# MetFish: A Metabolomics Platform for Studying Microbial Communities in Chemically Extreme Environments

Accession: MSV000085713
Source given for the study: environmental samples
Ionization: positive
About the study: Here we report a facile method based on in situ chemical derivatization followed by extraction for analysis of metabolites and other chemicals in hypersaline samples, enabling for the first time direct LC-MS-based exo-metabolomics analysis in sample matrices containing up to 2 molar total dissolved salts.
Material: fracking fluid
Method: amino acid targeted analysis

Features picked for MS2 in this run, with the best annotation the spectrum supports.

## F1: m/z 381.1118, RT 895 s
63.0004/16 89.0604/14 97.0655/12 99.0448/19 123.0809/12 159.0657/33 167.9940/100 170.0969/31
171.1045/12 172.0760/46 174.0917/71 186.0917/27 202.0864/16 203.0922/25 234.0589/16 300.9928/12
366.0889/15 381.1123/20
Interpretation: Likely formula C17H20N2O6S ([M+H]+, ion C17H21N2O6S+). Estimated probability 0.79.
Annotated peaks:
- 381.1123 C17H21N2O6S+ precursor
- 366.0889 C16H18N2O6S+•
- 234.0589 C12H12NO2S+
- 203.0922 C9H15O5+
- 202.0864 C12H12NO2+
- 186.0917 C12H12NO+
- 172.0760 C11H10NO+
- 159.0657 C7H11O4+
- 123.0809 C8H11O+
- 99.0448 C5H7O2+
- 97.0655 C6H9O+
- 89.0604 C4H9O2+
Possible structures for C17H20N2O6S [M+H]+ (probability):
- CN(C)c1cccc2c(S(=O)(=O)NC(CCC(=O)O)C(=O)O)cccc12 (30%)
- CC(=O)NC(CS(=O)C1CC(=O)N(c2ccc(C)cc2C)C1=O)C(=O)O (in silico) (10%)
- other (60%)

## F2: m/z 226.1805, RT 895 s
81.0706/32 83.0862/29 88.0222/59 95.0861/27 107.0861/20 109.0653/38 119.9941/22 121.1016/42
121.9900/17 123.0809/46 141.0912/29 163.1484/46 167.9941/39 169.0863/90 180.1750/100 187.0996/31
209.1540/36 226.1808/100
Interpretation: Ion formula C13H24NO2+; adduct and structure open. Estimated probability 0.98.
Annotated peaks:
- 226.1808 C13H24NO2+ precursor
- 209.1540 C13H21O2+ loss of NH3
- 180.1750 C12H22N+ loss of CH2O2
- 163.1484 C12H19+ loss of CH5NO2
- 141.0912 C8H13O2+ loss of C5H11N
- 123.0809 C8H11O+
- 121.1016 C9H13+
- 109.0653 C7H9O+
- 107.0861 C8H11+
- 95.0861 C7H11+
- 83.0862 C6H11+
- 81.0706 C6H9+

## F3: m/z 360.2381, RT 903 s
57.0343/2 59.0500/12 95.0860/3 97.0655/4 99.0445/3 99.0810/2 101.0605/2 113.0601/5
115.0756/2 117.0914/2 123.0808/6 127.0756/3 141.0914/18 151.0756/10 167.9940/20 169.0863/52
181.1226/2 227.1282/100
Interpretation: Ion formula probably C18H34NO6+. Estimated probability 0.86.
Annotated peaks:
- 227.1282 C12H19O4+
- 169.0863 C9H13O3+
- 151.0756 C9H11O2+
- 141.0914 C8H13O2+
- 123.0808 C8H11O+
- 113.0601 C6H9O2+
- 59.0500 C3H7O+

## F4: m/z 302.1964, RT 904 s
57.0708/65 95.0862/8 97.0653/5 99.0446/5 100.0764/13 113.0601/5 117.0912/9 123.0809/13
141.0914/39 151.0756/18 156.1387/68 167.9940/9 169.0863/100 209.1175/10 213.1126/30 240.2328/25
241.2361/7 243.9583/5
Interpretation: Ion formula C15H28NO5+; adduct and structure open. Estimated probability 1.00.
Annotated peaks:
- 213.1126 C11H17O4+ loss of C4H11NO
- 209.1175 C12H17O3+ loss of C3H11NO2
- 169.0863 C9H13O3+
- 156.1387 C9H18NO+
- 151.0756 C9H11O2+
- 141.0914 C8H13O2+
- 123.0809 C8H11O+
- 117.0912 C6H13O2+
- 113.0601 C6H9O2+
- 99.0446 C5H7O2+
- 97.0653 C6H9O+
- 95.0862 C7H11+
- 57.0708 C4H9+

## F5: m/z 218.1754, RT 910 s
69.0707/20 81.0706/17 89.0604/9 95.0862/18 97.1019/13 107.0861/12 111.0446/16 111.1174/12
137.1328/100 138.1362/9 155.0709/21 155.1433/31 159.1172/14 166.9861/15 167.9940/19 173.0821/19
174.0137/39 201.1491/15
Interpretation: Ion formula C11H24NO3+; adduct and structure open. Estimated probability 0.94.
Annotated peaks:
- 201.1491 C11H21O3+ loss of NH3
- 155.1433 C10H19O+ loss of CH5NO2
- 137.1328 C10H17+ loss of CH7NO3
- 111.1174 C8H15+
- 111.0446 C6H7O2+
- 107.0861 C8H11+
- 97.1019 C7H13+
- 95.0862 C7H11+
- 81.0706 C6H9+
- 69.0707 C5H9+

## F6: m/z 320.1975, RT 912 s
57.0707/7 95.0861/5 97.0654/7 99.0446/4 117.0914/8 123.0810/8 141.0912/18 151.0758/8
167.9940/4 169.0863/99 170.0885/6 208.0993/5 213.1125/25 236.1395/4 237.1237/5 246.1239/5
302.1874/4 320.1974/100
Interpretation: Precursor ion composition C17H26N3O3+; no structure assigned.
Annotated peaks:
- 320.1974 C17H26N3O3+ precursor
- 302.1874 C17H24N3O2+ loss of H2O
- 237.1237 C12H17N2O3+ loss of C5H9N
- 236.1395 C12H18N3O2+ loss of C5H8O
- 213.1125 C9H15N3O3+•
- 169.0863 C9H13O3+
- 151.0758 C9H11O2+
- 141.0912 C8H13O2+
- 123.0810 C8H11O+
- 117.0914 C6H13O2+
- 99.0446 C5H7O2+
- 97.0654 C6H9O+
- 95.0861 C7H11+
- 57.0707 C4H9+

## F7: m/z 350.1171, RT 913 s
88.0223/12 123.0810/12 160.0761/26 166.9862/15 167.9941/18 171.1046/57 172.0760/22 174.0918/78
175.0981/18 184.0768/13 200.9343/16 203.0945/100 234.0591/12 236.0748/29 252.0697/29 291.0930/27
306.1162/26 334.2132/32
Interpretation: Ion formula C16H20N3O4S+; adduct and structure open. This ion alone may not settle the call. Estimated probability 0.95.
Annotated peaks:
- 291.0930 C15H17NO3S+•
- 252.0697 C12H14NO3S+ loss of C4H6N2O
- 236.0748 C12H14NO2S+
- 234.0591 C12H12NO2S+
- 203.0945 C12H13NO2+•
- 172.0760 C11H10NO+
- 160.0761 C10H10NO+
- 123.0810 C8H11O+
- 88.0223 C3H6NS+

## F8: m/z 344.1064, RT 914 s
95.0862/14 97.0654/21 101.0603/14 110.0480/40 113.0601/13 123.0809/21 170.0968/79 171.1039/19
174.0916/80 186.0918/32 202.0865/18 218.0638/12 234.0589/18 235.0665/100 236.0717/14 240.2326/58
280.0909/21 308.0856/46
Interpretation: Likely formula C17H17N3O3S ([M+H]+, ion C17H18N3O3S+). Likely class: Naphthalenes. Estimated probability 0.92.
Annotated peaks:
- 308.0856 C17H14N3OS+ loss of 2 H2O
- 280.0909 C16H14N3S+ loss of CH2O2 + H2O
- 235.0665 C12H13NO2S+•
- 234.0589 C12H12NO2S+
- 218.0638 C12H12NOS+
- 202.0865 C12H12NO2+
- 186.0918 C12H12NO+
- 123.0809 C8H11O+
- 113.0601 C6H9O2+
- 110.0480 C5H6N2O+•
- 101.0603 C5H9O2+
- 97.0654 C6H9O+
- 95.0862 C7H11+

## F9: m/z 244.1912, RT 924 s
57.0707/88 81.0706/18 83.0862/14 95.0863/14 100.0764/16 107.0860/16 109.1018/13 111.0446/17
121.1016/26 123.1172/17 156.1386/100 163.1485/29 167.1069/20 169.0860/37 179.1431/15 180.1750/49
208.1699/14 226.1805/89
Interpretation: Ion formula C13H26NO3+; adduct and structure open. Estimated probability 1.00.
Annotated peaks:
- 226.1805 C13H24NO2+ loss of H2O
- 208.1699 C13H22NO+ loss of 2 H2O
- 180.1750 C12H22N+ loss of CH2O2 + H2O
- 179.1431 C12H19O+ loss of CH7NO2
- 167.1069 C10H15O2+ loss of C3H11NO
- 163.1485 C12H19+ loss of CH7NO3
- 156.1386 C9H18NO+ loss of C4H8O2
- 123.1172 C9H15+
- 121.1016 C9H13+
- 111.0446 C6H7O2+
- 109.1018 C8H13+
- 107.0860 C8H11+
- 95.0863 C7H11+
- 83.0862 C6H11+
- 81.0706 C6H9+
- 57.0707 C4H9+

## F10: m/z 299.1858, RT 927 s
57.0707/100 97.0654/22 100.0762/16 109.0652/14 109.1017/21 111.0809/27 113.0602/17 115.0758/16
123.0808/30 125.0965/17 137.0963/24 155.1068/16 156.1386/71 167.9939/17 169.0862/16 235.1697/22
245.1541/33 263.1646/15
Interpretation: Ion formula C16H27O5+; adduct and structure open. Estimated probability 0.93.
Annotated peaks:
- 263.1646 C16H23O3+ loss of 2 H2O
- 245.1541 C16H21O2+ loss of 3 H2O
- 235.1697 C15H23O2+ loss of CH2O2 + H2O
- 169.0862 C9H13O3+
- 155.1068 C9H15O2+
- 137.0963 C9H13O+
- 125.0965 C8H13O+
- 123.0808 C8H11O+
- 115.0758 C6H11O2+
- 113.0602 C6H9O2+
- 111.0809 C7H11O+
- 109.1017 C8H13+
- 109.0652 C7H9O+
- 97.0654 C6H9O+
- 57.0707 C4H9+

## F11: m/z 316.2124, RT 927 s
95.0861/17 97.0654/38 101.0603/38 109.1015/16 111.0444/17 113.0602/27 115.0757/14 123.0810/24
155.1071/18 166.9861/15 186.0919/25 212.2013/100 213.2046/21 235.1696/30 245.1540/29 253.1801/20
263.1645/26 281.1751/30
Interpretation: Ion formula C16H30NO5+; adduct and structure open. Estimated probability 1.00.
Annotated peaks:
- 281.1751 C16H25O4+ loss of H2O + NH3
- 263.1645 C16H23O3+ loss of 2 H2O + NH3
- 253.1801 C15H25O3+ loss of CH5NO2
- 245.1540 C16H21O2+ loss of H9NO3
- 235.1696 C15H23O2+ loss of CH7NO3
- 212.2013 C13H26NO+
- 155.1071 C9H15O2+
- 123.0810 C8H11O+
- 115.0757 C6H11O2+
- 113.0602 C6H9O2+
- 111.0444 C6H7O2+
- 109.1015 C8H13+
- 101.0603 C5H9O2+
- 97.0654 C6H9O+
- 95.0861 C7H11+

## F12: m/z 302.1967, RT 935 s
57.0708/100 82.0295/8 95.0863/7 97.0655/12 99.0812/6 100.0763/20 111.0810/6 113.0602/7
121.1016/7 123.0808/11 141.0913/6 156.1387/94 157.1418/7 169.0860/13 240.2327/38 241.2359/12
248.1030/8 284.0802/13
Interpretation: Ion formula C15H28NO5+; adduct and structure open. Estimated probability 1.00.
Annotated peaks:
- 169.0860 C9H13O3+
- 156.1387 C9H18NO+
- 141.0913 C8H13O2+
- 123.0808 C8H11O+
- 121.1016 C9H13+
- 113.0602 C6H9O2+
- 111.0810 C7H11O+
- 99.0812 C6H11O+
- 97.0655 C6H9O+
- 95.0863 C7H11+
- 57.0708 C4H9+

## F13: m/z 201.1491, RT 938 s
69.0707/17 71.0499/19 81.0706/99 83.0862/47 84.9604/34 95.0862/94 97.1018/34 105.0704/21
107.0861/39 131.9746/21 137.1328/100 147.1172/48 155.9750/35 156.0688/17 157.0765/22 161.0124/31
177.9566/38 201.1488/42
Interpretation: Likely formula C11H20O3 ([M+H]+, ion C11H21O3+). Estimated probability 0.92.
Annotated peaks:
- 201.1488 C11H21O3+ precursor
- 147.1172 C11H15+ loss of 3 H2O
- 137.1328 C10H17+ loss of CH2O2 + H2O
- 107.0861 C8H11+ loss of C3H10O3
- 105.0704 C8H9+ loss of C3H12O3
- 97.1018 C7H13+
- 95.0862 C7H11+
- 83.0862 C6H11+
- 81.0706 C6H9+
- 71.0499 C4H7O+
- 69.0707 C5H9+

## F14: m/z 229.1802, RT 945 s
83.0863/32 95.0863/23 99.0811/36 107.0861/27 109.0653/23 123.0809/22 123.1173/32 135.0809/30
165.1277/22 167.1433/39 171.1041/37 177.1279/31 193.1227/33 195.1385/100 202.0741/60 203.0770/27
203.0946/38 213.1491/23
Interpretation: Ion formula C13H25O3+; adduct and structure open. Estimated probability 0.92.
Annotated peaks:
- 213.1491 C12H21O3+ loss of CH4
- 195.1385 C12H19O2+ loss of CH6O
- 177.1279 C12H17O+ loss of CH8O2
- 167.1433 C11H19O+ loss of C2H6O2
- 165.1277 C11H17O+ loss of C2H8O2
- 123.1173 C9H15+
- 123.0809 C8H11O+
- 109.0653 C7H9O+
- 107.0861 C8H11+
- 99.0811 C6H11O+
- 95.0863 C7H11+
- 83.0863 C6H11+

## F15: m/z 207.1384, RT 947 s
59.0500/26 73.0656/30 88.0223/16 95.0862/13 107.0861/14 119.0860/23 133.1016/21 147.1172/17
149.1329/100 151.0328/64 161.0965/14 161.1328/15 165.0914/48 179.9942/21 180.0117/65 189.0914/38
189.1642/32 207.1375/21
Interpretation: Ion formula C13H19O2+; adduct and structure open. Estimated probability 0.98.
Annotated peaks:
- 207.1375 C13H19O2+ precursor
- 165.0914 C10H13O2+ loss of C3H6
- 161.1328 C12H17+ loss of CH2O2
- 161.0965 C11H13O+ loss of C2H6O
- 149.1329 C11H17+ loss of C2H2O2
- 147.1172 C11H15+ loss of C2H4O2
- 133.1016 C10H13+ loss of C3H6O2
- 119.0860 C9H11+ loss of C4H8O2
- 107.0861 C8H11+
- 95.0862 C7H11+
- 73.0656 C4H9O+
- 59.0500 C3H7O+
Possible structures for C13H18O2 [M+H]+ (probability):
- 4-Oxo-b-ionone, CC(=O)C=CC1=C(C)C(=O)CCC1(C)C (10%)
- CC1=C2CCCCC(=O)C2(C)CCC1=O (3%)
- other (87%)

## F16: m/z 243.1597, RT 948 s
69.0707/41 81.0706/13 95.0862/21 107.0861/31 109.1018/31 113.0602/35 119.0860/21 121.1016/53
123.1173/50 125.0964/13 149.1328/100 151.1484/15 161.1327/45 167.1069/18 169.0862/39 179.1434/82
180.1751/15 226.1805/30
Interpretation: Ion formula C13H23O4+; adduct and structure open. Estimated probability 1.00.
Annotated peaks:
- 179.1434 C12H19O+ loss of CH2O2 + H2O
- 169.0862 C9H13O3+ loss of C4H10O
- 167.1069 C10H15O2+ loss of C3H8O2
- 161.1327 C12H17+ loss of CH6O4
- 151.1484 C11H19+ loss of C2H4O4
- 149.1328 C11H17+ loss of C2H6O4
- 125.0964 C8H13O+
- 123.1173 C9H15+
- 121.1016 C9H13+
- 119.0860 C9H11+
- 113.0602 C6H9O2+
- 109.1018 C8H13+
- 107.0861 C8H11+
- 95.0862 C7H11+
- 81.0706 C6H9+
- 69.0707 C5H9+

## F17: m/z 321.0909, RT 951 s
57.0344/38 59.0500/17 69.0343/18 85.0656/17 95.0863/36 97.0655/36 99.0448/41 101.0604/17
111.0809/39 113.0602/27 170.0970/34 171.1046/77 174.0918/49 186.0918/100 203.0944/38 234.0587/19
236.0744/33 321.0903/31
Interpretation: Likely formula C15H16N2O4S ([M+H]+, ion C15H17N2O4S+). Likely class: Naphthalenes. Estimated probability 0.97.
Annotated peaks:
- 321.0903 C15H17N2O4S+ precursor
- 236.0744 C12H14NO2S+ loss of C3H3NO2
- 234.0587 C12H12NO2S+ loss of C3H5NO2
- 203.0944 C12H13NO2+•
- 186.0918 C12H12NO+
- 113.0602 C6H9O2+
- 111.0809 C7H11O+
- 101.0604 C5H9O2+
- 99.0448 C5H7O2+
- 97.0655 C6H9O+
- 95.0863 C7H11+
- 85.0656 C5H9O+
- 69.0343 C4H5O+
- 59.0500 C3H7O+
- 57.0344 C3H5O+

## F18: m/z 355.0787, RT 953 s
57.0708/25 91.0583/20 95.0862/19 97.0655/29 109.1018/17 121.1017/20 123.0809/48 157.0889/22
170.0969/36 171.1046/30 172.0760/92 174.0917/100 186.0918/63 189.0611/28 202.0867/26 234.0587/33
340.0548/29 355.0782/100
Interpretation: Formula C15H18N2O4S2 ([M+H]+), rings plus double bonds: 8. No structure assigned.
Annotated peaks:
- 355.0782 C15H19N2O4S2+ precursor
- 234.0587 C12H12NO2S+
- 202.0867 C12H12NO2+
- 189.0611 C11H11NS+•
- 186.0918 C12H12NO+
- 172.0760 C11H10NO+
- 157.0889 C11H11N+•
- 123.0809 C8H11O+
- 121.1017 C9H13+
- 109.1018 C8H13+
- 97.0655 C6H9O+
- 95.0862 C7H11+
- 91.0583 C4H11S+
- 57.0708 C4H9+

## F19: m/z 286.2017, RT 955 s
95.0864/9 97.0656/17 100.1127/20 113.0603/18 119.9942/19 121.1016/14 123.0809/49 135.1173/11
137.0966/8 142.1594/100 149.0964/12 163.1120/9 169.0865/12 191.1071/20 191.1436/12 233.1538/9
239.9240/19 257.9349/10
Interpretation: Ion formula C15H28NO4+; adduct and structure open. Estimated probability 0.96.
Annotated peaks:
- 233.1538 C15H21O2+ loss of 2 H2O + NH3
- 191.1436 C13H19O+ loss of C2H9NO3
- 191.1071 C12H15O2+ loss of C3H13NO2
- 169.0865 C9H13O3+
- 149.0964 C10H13O+
- 137.0966 C9H13O+
- 135.1173 C10H15+
- 123.0809 C8H11O+
- 121.1016 C9H13+
- 113.0603 C6H9O2+
- 97.0656 C6H9O+
- 95.0864 C7H11+

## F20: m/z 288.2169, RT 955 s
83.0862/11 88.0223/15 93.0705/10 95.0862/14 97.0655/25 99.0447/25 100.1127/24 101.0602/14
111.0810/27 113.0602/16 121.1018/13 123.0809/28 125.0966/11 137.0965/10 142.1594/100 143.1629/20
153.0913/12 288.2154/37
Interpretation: Ion formula C15H30NO4+; adduct and structure open. Estimated probability 0.96.
Annotated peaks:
- 288.2154 C15H30NO4+ precursor
- 153.0913 C9H13O2+
- 137.0965 C9H13O+
- 125.0966 C8H13O+
- 123.0809 C8H11O+
- 121.1018 C9H13+
- 113.0602 C6H9O2+
- 111.0810 C7H11O+
- 101.0602 C5H9O2+
- 99.0447 C5H7O2+
- 97.0655 C6H9O+
- 95.0862 C7H11+
- 93.0705 C7H9+
- 83.0862 C6H11+
